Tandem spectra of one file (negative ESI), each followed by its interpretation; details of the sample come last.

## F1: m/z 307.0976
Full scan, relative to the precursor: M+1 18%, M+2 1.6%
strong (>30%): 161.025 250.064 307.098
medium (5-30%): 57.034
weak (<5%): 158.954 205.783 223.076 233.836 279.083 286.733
Likely formula C19H16O4 ([M-H]-, ion C19H15O4-). Likely class: Coumarins and derivatives. Confidence 0.99. RT 370 s.
Annotated peaks: 307.098 precursor; 250.064 C16H10O3-•; 161.025 C9H5O3-; 57.034 C3H5O-

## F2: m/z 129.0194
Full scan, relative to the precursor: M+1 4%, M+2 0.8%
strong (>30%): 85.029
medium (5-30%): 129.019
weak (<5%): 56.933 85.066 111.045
Likely formula C5H6O4 ([M-H]-, ion C5H5O4-). Confidence 0.99. RT 377 s.
Annotated peaks: 129.019 precursor; 85.029 C4H5O2- loss of CO2
Chance of each structure for C5H6O4 [M-H]-: Itaconic acid, C=C(CC(=O)O)C(=O)O: 20%; 3-hydroxy-4-oxopent-2-enoic acid, CC(=O)C(O)=CC(=O)O: 4%; other: 76%

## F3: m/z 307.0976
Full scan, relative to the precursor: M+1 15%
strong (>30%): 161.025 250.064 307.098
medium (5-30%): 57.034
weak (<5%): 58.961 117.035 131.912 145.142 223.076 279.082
Likely formula C19H16O4 ([M-H]-, ion C19H15O4-). Likely class: Coumarins and derivatives. Confidence 1.00. RT 379 s.
Annotated peaks: 307.098 precursor; 250.064 C16H10O3-•; 161.025 C9H5O3-; 57.034 C3H5O-

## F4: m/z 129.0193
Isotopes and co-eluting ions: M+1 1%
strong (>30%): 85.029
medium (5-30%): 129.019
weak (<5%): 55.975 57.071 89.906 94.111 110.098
Likely formula C5H6O4 ([M-H]-, ion C5H5O4-). Confidence 0.95. RT 384 s.
Annotated peaks: 129.019 precursor; 85.029 C4H5O2- loss of CO2
Chance of each structure for C5H6O4 [M-H]-: Itaconic acid, C=C(CC(=O)O)C(=O)O: 30%; Citraconic acid, CC(=CC(=O)O)C(=O)O: 10%; other: 60%

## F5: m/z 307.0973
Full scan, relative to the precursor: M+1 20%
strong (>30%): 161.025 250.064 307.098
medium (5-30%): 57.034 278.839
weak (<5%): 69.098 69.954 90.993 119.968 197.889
Likely formula C19H16O4 ([M-H]-, ion C19H15O4-). Likely class: Coumarins and derivatives. Confidence 0.99. RT 388 s.
Annotated peaks: 307.098 precursor; 250.064 C16H10O3-•; 161.025 C9H5O3-; 57.034 C3H5O-

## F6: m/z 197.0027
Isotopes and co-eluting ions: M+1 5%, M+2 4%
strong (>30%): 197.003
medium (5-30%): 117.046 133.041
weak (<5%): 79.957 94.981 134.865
Likely formula C7H6N2O3S ([M-H]-, ion C7H5N2O3S-). Confidence 1.00. RT 409 s.
Annotated peaks: 197.003 precursor; 133.041 C7H5N2O- loss of O2S; 117.046 C7H5N2- loss of SO3
Chance of each structure for C7H6N2O3S [M-H]-: 1H-benzimidazole-2-sulfonic acid, O=S(=O)(O)c1nc2ccccc2[nH]1: 7%; 3H-benzimidazole-5-sulfonic acid, O=S(=O)(O)c1ccc2nc[nH]c2c1: 7%; other: 86%

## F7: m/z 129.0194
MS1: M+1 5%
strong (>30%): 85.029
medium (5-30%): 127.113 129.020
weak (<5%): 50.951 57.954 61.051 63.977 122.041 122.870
Likely formula C5H6O4 ([M-H]-, ion C5H5O4-). Confidence 0.96. RT 414 s.
Annotated peaks: 129.020 precursor; 85.029 C4H5O2- loss of CO2
Chance of each structure for C5H6O4 [M-H]-: Itaconic acid, C=C(CC(=O)O)C(=O)O: 30%; Citraconic acid, CC(=CC(=O)O)C(=O)O: 9%; other: 61%

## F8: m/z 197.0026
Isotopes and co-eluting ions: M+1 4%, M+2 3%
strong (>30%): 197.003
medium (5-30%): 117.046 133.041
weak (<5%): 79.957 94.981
Likely formula C7H6N2O3S ([M-H]-, ion C7H5N2O3S-). Confidence 1.00. RT 423 s.
Annotated peaks: 197.003 precursor; 133.041 C7H5N2O- loss of O2S; 117.046 C7H5N2- loss of SO3
Chance of each structure for C7H6N2O3S [M-H]-: 1H-benzimidazole-2-sulfonic acid, O=S(=O)(O)c1nc2ccccc2[nH]1: 7%; 3H-benzimidazole-5-sulfonic acid, O=S(=O)(O)c1ccc2nc[nH]c2c1: 7%; other: 86%

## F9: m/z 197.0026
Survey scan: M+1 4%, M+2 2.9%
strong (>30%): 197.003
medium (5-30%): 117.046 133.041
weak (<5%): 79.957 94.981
Likely formula C7H6N2O3S ([M-H]-, ion C7H5N2O3S-). Confidence 1.00. RT 446 s.
Annotated peaks: 197.003 precursor; 133.041 C7H5N2O- loss of O2S; 117.046 C7H5N2- loss of SO3
Chance of each structure for C7H6N2O3S [M-H]-: 1H-benzimidazole-2-sulfonic acid, O=S(=O)(O)c1nc2ccccc2[nH]1: 7%; 3H-benzimidazole-5-sulfonic acid, O=S(=O)(O)c1ccc2nc[nH]c2c1: 7%; other: 86%

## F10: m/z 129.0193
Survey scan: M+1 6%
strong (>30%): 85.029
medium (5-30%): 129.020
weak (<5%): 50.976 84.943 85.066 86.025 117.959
Likely formula C5H6O4 ([M-H]-, ion C5H5O4-). Confidence 0.99. RT 449 s.
Annotated peaks: 129.020 precursor; 85.029 C4H5O2- loss of CO2
Chance of each structure for C5H6O4 [M-H]-: Itaconic acid, C=C(CC(=O)O)C(=O)O: 29%; 2-(4-oxooxetan-2-yl)acetic acid, O=C(O)CC1CC(=O)O1: 4%; O=C1CCC(C(=O)O)O1: 3%; other: 64%

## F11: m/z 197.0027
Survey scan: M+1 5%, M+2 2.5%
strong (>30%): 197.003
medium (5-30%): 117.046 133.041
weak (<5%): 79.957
Likely formula C7H6N2O3S ([M-H]-, ion C7H5N2O3S-). Confidence 1.00. RT 453 s.
Annotated peaks: 197.003 precursor; 133.041 C7H5N2O- loss of O2S; 117.046 C7H5N2- loss of SO3
Chance of each structure for C7H6N2O3S [M-H]-: 1H-benzimidazole-2-sulfonic acid, O=S(=O)(O)c1nc2ccccc2[nH]1: 7%; 3H-benzimidazole-5-sulfonic acid, O=S(=O)(O)c1ccc2nc[nH]c2c1: 7%; other: 86%

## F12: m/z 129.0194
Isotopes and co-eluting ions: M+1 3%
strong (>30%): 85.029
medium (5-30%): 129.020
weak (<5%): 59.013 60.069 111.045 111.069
Likely formula C5H6O4 ([M-H]-, ion C5H5O4-). Confidence 0.99. RT 456 s.
Annotated peaks: 129.020 precursor; 85.029 C4H5O2- loss of CO2
Chance of each structure for C5H6O4 [M-H]-: Itaconic acid, C=C(CC(=O)O)C(=O)O: 20%; 3-hydroxy-4-oxopent-2-enoic acid, CC(=O)C(O)=CC(=O)O: 4%; other: 76%

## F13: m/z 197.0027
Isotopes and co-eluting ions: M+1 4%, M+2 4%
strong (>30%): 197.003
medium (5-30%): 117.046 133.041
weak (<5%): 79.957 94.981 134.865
Likely formula C7H6N2O3S ([M-H]-, ion C7H5N2O3S-). Confidence 1.00. RT 460 s.
Annotated peaks: 197.003 precursor; 133.041 C7H5N2O- loss of O2S; 117.046 C7H5N2- loss of SO3
Chance of each structure for C7H6N2O3S [M-H]-: 1H-benzimidazole-2-sulfonic acid, O=S(=O)(O)c1nc2ccccc2[nH]1: 7%; 3H-benzimidazole-5-sulfonic acid, O=S(=O)(O)c1ccc2nc[nH]c2c1: 7%; other: 86%

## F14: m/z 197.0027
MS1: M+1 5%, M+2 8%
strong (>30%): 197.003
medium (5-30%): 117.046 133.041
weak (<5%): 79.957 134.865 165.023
Likely formula C7H6N2O3S ([M-H]-, ion C7H5N2O3S-). Confidence 1.00. RT 468 s.
Annotated peaks: 197.003 precursor; 133.041 C7H5N2O- loss of O2S; 117.046 C7H5N2- loss of SO3
Chance of each structure for C7H6N2O3S [M-H]-: 1H-benzimidazole-2-sulfonic acid, O=S(=O)(O)c1nc2ccccc2[nH]1: 7%; 3H-benzimidazole-5-sulfonic acid, O=S(=O)(O)c1ccc2nc[nH]c2c1: 7%; other: 86%

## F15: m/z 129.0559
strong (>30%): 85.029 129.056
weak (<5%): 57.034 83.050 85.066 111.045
Ion formula C6H9O3-; adduct and structure open. Confidence 1.00. RT 507 s.
Annotated peaks: 129.056 precursor; 111.045 C6H7O2- loss of H2O; 85.029 C4H5O2- loss of C2H4O

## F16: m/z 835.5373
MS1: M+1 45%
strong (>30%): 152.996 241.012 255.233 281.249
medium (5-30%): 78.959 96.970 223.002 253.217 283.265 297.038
Fragments are those of a phosphatidylinositol. Mass fits PI 16:0_18:1, C43H81O13P, as [M-H]-. RT 511 s.
Annotated peaks: 297.038 C9H14O9P-; 283.265 C18H35O2-; 281.249 C18H33O2-; 255.233 C16H31O2-; 253.217 C16H29O2-; 241.012 C6H10O8P-; 223.002 C6H8O7P-; 152.996 C3H6O5P-; 96.970 H2O4P-; 78.959 O3P-

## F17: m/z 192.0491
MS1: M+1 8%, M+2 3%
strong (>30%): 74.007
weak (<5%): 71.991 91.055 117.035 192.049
Likely formula C10H11NOS ([M-H]-, ion C10H10NOS-). Likely class: Benzene and substituted derivatives. Confidence 0.97. RT 512 s.
Annotated peaks: 192.049 precursor; 74.007 C2H4NS-; 71.991 C2H2NS-
Chance of each structure for C10H11NOS [M-H]-: N-ethanethioyl-2-phenylacetamide, CC(=S)NC(=O)Cc1ccccc1: 20%; O=C(Cc1ccccc1)NC=CS (in silico): 10%; other: 70%

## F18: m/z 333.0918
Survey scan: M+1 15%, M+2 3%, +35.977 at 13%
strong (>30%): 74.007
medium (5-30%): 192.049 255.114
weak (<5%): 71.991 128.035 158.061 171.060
Neutral formula C16H18N2O4S ([M-H]-); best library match Penicillin G, SMILES c1cccc(CC(=O)NC2C(=O)N3C2SC(C)(C)C3C(=O)O)c1. Compound class: Organic acids and derivatives / Carboxylic acids and derivatives. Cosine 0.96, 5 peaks. RT 512 s.
Annotated peaks: 192.049 C10H10NOS-; 171.060 C7H11N2OS-; 158.061 C10H8NO-; 74.007 C2H4NS-; 71.991 C2H2NS-

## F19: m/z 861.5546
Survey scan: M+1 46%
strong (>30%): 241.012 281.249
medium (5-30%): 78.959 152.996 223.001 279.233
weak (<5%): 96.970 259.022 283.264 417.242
Likely formula C45H83O13P ([M-H]-, ion C45H82O13P-). Likely class: Glycerophospholipids. Confidence 0.99. RT 514 s.
Annotated peaks: 283.264 C18H35O2-; 281.249 C18H33O2-; 279.233 C18H31O2-; 241.012 C6H10O8P-; 223.001 C6H8O7P-; 152.996 C3H6O5P-; 78.959 O3P-

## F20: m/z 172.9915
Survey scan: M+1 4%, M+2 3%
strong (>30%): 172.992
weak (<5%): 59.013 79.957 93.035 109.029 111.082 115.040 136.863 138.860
Likely formula C6H6O4S ([M-H]-, ion C6H5O4S-). Likely class: Benzene and substituted derivatives. Confidence 0.99. RT 516 s.
Annotated peaks: 172.992 precursor; 109.029 C6H5O2- loss of O2S; 93.035 C6H5O- loss of SO3; 59.013 C2H3O2-
Chance of each structure for C6H6O4S [M-H]-: Phenolsulfonic acid, O=S(=O)(O)c1ccc(O)cc1: 30%; O-phenolsulfonic acid, O=S(=O)(O)c1ccccc1O: 21%; m-Phenolsulfonic acid, O=S(=O)(O)c1cccc(O)c1: 10%; other: 39%

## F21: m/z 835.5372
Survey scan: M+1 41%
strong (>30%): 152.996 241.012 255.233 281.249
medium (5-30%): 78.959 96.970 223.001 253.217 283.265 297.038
PI 16:0_18:1, C43H81O13P, [M-H]-; phosphatidylinositol by its class-specific fragments. RT 520 s.
Annotated peaks: 297.038 C9H14O9P-; 283.265 C18H35O2-; 281.249 C18H33O2-; 255.233 C16H31O2-; 253.217 C16H29O2-; 241.012 C6H10O8P-; 223.001 C6H8O7P-; 152.996 C3H6O5P-; 96.970 H2O4P-; 78.959 O3P-

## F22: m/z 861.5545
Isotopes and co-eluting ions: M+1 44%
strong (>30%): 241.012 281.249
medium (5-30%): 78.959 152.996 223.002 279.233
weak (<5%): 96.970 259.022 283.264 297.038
phosphatidylinositol; PI 18:1_18:1; C45H83O13P; [M-H]-. Chain lengths come from the fragments; sn-positions and double-bond positions are open. RT 522 s.
Annotated peaks: 283.264 C18H35O2-; 281.249 C18H33O2-; 279.233 C18H31O2-; 241.012 C6H10O8P-; 223.002 C6H8O7P-; 152.996 C3H6O5P-; 96.970 H2O4P-; 78.959 O3P-

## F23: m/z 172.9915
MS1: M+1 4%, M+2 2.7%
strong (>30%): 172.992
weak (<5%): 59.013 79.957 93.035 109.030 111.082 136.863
Likely formula C6H6O4S ([M-H]-, ion C6H5O4S-). Likely class: Benzene and substituted derivatives. Confidence 1.00. RT 524 s.
Annotated peaks: 172.992 precursor; 109.030 C6H5O2- loss of O2S; 93.035 C6H5O- loss of SO3; 59.013 C2H3O2-
Chance of each structure for C6H6O4S [M-H]-: Phenolsulfonic acid, O=S(=O)(O)c1ccc(O)cc1: 30%; O-phenolsulfonic acid, O=S(=O)(O)c1ccccc1O: 21%; m-Phenolsulfonic acid, O=S(=O)(O)c1cccc(O)c1: 10%; other: 39%

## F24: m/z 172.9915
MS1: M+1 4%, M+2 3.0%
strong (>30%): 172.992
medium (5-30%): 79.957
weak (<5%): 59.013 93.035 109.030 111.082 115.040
Likely formula C6H6O4S ([M-H]-, ion C6H5O4S-). Likely class: Benzene and substituted derivatives. Confidence 1.00. RT 531 s.
Annotated peaks: 172.992 precursor; 109.030 C6H5O2- loss of O2S; 93.035 C6H5O- loss of SO3; 59.013 C2H3O2-
Chance of each structure for C6H6O4S [M-H]-: Phenolsulfonic acid, O=S(=O)(O)c1ccc(O)cc1: 30%; O-phenolsulfonic acid, O=S(=O)(O)c1ccccc1O: 21%; m-Phenolsulfonic acid, O=S(=O)(O)c1cccc(O)c1: 10%; other: 39%

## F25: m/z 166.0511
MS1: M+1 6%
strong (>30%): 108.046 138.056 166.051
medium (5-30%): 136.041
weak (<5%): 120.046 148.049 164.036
Neutral formula C8H9NO3 ([M-H]-); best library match Pyridoxal, SMILES Cc1ncc(CO)c(C=O)c1O. (Pyridines and derivatives). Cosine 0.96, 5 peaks. RT 531 s.
Annotated peaks: 166.051 precursor; 138.056 C7H8NO2- loss of CO; 136.041 C7H6NO2- loss of CH2O; 120.046 C7H6NO- loss of CH2O2; 108.046 C6H6NO- loss of C2H2O2

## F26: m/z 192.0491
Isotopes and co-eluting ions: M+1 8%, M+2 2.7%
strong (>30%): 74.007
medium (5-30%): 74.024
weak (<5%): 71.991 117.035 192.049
Likely formula C10H11NOS ([M-H]-, ion C10H10NOS-). Likely class: Benzene and substituted derivatives. Confidence 0.96. RT 534 s.
Annotated peaks: 192.049 precursor; 74.007 C2H4NS-; 71.991 C2H2NS-
Chance of each structure for C10H11NOS [M-H]-: N-ethanethioyl-2-phenylacetamide, CC(=S)NC(=O)Cc1ccccc1: 20%; O=C(Cc1ccccc1)NC=CS (in silico): 10%; other: 70%

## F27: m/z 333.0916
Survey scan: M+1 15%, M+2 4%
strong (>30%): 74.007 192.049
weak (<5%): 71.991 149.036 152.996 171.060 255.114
[M-H]- of C16H18N2O4S: Penicillin G, CC1(C)SC2C(NC(=O)Cc3ccccc3)C(=O)N2C1C(=O)O, or an isomer much like it. Likely class: Peptidomimetics. Confidence 0.91. RT 534 s.
Annotated peaks: 255.114 C15H15N2O2- loss of CH2O2S; 192.049 C10H10NOS-; 74.007 C2H4NS-
Chance of each structure for C16H18N2O4S [M-H]-: Penicillin G, CC1(C)SC2C(NC(=O)Cc3ccccc3)C(=O)N2C1C(=O)O: 91%; other: 9%

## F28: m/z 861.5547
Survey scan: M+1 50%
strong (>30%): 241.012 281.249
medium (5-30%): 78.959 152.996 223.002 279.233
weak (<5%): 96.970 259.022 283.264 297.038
Likely formula C45H83O13P ([M-H]-, ion C45H82O13P-). Likely class: Glycerophospholipids. Confidence 0.99. RT 536 s.
Annotated peaks: 283.264 C18H35O2-; 281.249 C18H33O2-; 279.233 C18H31O2-; 241.012 C6H10O8P-; 223.002 C6H8O7P-; 152.996 C3H6O5P-; 96.970 H2O4P-; 78.959 O3P-

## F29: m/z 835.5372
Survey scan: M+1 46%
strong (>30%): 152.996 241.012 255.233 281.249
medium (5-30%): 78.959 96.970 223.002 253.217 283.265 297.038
[M-H]- of PI 16:0_18:1, C43H81O13P (rule-based lipid annotation). RT 536 s.
Annotated peaks: 297.038 C9H14O9P-; 283.265 C18H35O2-; 281.249 C18H33O2-; 255.233 C16H31O2-; 253.217 C16H29O2-; 241.012 C6H10O8P-; 223.002 C6H8O7P-; 152.996 C3H6O5P-; 96.970 H2O4P-; 78.959 O3P-

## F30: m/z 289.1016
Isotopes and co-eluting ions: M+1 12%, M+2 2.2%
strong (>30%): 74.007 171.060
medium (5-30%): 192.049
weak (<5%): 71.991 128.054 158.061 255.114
Likely formula C15H18N2O2S ([M-H]-, ion C15H17N2O2S-). Confidence 0.99. RT 537 s.
Annotated peaks: 192.049 C10H10NOS- loss of C5H7NO; 171.060 C7H11N2OS-; 74.007 C2H4NS-
Chance of each structure for C15H18N2O2S [M-H]-: CC1(C)CN2C(=O)C(NC(=O)Cc3ccccc3)C2S1 (in silico): 20%; other: 80%

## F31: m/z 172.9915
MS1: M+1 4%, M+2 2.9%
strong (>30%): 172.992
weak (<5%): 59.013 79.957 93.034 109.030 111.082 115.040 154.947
Likely formula C6H6O4S ([M-H]-, ion C6H5O4S-). Likely class: Benzene and substituted derivatives. Confidence 0.99. RT 538 s.
Annotated peaks: 172.992 precursor; 109.030 C6H5O2- loss of O2S; 93.034 C6H5O- loss of SO3; 59.013 C2H3O2-
Chance of each structure for C6H6O4S [M-H]-: Phenolsulfonic acid, O=S(=O)(O)c1ccc(O)cc1: 30%; O-phenolsulfonic acid, O=S(=O)(O)c1ccccc1O: 21%; m-Phenolsulfonic acid, O=S(=O)(O)c1cccc(O)c1: 10%; other: 39%

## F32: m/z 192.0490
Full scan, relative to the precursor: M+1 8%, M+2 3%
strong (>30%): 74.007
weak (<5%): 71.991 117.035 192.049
Likely formula C10H11NOS ([M-H]-, ion C10H10NOS-). Likely class: Benzene and substituted derivatives. Confidence 0.97. RT 541 s.
Annotated peaks: 192.049 precursor; 74.007 C2H4NS-; 71.991 C2H2NS-
Chance of each structure for C10H11NOS [M-H]-: N-ethanethioyl-2-phenylacetamide, CC(=S)NC(=O)Cc1ccccc1: 20%; O=C(Cc1ccccc1)NC=CS (in silico): 10%; other: 70%

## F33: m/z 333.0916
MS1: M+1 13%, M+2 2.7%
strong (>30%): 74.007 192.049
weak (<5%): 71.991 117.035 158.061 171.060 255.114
Penicillin G, C16H18N2O4S, [M-H]-, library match (level 2). SMILES CC1(C)SC2C(NC(=O)Cc3ccccc3)C(=O)N2C1C(=O)O. Compound class: Carboxylic acids and derivatives. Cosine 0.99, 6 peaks. RT 541 s.
Annotated peaks: 192.049 C10H10NOS-; 171.060 C7H11N2OS-; 158.061 C10H8NO-; 117.035 C8H5O- (*C(=O)Cc1ccccc1); 74.007 C2H4NS-; 71.991 C2H2NS-

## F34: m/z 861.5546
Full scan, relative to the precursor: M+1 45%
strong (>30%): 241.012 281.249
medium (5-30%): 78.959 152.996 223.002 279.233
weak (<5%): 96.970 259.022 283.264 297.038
Likely formula C45H83O13P ([M-H]-, ion C45H82O13P-). Likely class: Glycerophospholipids. Confidence 0.99. RT 544 s.
Annotated peaks: 283.264 C18H35O2-; 281.249 C18H33O2-; 279.233 C18H31O2-; 259.022 C6H12O9P-; 241.012 C6H10O8P-; 223.002 C6H8O7P-; 152.996 C3H6O5P-; 78.959 O3P-

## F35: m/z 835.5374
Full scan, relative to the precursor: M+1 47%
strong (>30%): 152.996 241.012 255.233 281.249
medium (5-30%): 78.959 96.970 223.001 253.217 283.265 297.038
Fragments are those of a phosphatidylinositol. Mass fits PI 16:0_18:1, C43H81O13P, as [M-H]-. RT 544 s.
Annotated peaks: 297.038 C9H14O9P-; 283.265 C18H35O2-; 281.249 C18H33O2-; 255.233 C16H31O2-; 253.217 C16H29O2-; 241.012 C6H10O8P-; 223.001 C6H8O7P-; 152.996 C3H6O5P-; 96.970 H2O4P-; 78.959 O3P-

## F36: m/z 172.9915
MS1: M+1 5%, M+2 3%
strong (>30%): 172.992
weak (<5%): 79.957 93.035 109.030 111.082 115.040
Likely formula C6H6O4S ([M-H]-, ion C6H5O4S-). Likely class: Benzene and substituted derivatives. Confidence 0.99. RT 545 s.
Annotated peaks: 172.992 precursor; 109.030 C6H5O2- loss of O2S; 93.035 C6H5O- loss of SO3
Chance of each structure for C6H6O4S [M-H]-: Phenolsulfonic acid, O=S(=O)(O)c1ccc(O)cc1: 30%; O-phenolsulfonic acid, O=S(=O)(O)c1ccccc1O: 21%; m-Phenolsulfonic acid, O=S(=O)(O)c1cccc(O)c1: 10%; other: 39%

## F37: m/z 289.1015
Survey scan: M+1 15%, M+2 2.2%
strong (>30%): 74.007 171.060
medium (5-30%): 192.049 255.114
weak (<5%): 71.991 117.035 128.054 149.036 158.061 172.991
Likely formula C15H18N2O2S ([M-H]-, ion C15H17N2O2S-). Confidence 0.99. RT 547 s.
Annotated peaks: 255.114 C15H15N2O2- loss of H2S; 192.049 C10H10NOS- loss of C5H7NO; 171.060 C7H11N2OS-; 74.007 C2H4NS-
Chance of each structure for C15H18N2O2S [M-H]-: CC1(C)CN2C(=O)C(NC(=O)Cc3ccccc3)C2S1 (in silico): 20%; other: 80%

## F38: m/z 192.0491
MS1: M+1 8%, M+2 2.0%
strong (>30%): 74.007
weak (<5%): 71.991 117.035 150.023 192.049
Likely formula C10H11NOS ([M-H]-, ion C10H10NOS-). Likely class: Benzene and substituted derivatives. Confidence 0.97. RT 548 s.
Annotated peaks: 192.049 precursor; 74.007 C2H4NS-; 71.991 C2H2NS-
Chance of each structure for C10H11NOS [M-H]-: N-ethanethioyl-2-phenylacetamide, CC(=S)NC(=O)Cc1ccccc1: 20%; O=C(Cc1ccccc1)NC=CS (in silico): 10%; other: 70%

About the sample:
Sample origin: Mus musculus
Acquired on: Thermo Exactive Plus Orbitrap
Sample: method: HILIC, negative mode; treatment: medium control (no LPS, complete medium); material: bone marrow-derived macrophages; time: 9 h; genotype: wild type; chromatography: HILIC; XBridge BEH Amide (150 x 2.1mm, 2.5um)
Project: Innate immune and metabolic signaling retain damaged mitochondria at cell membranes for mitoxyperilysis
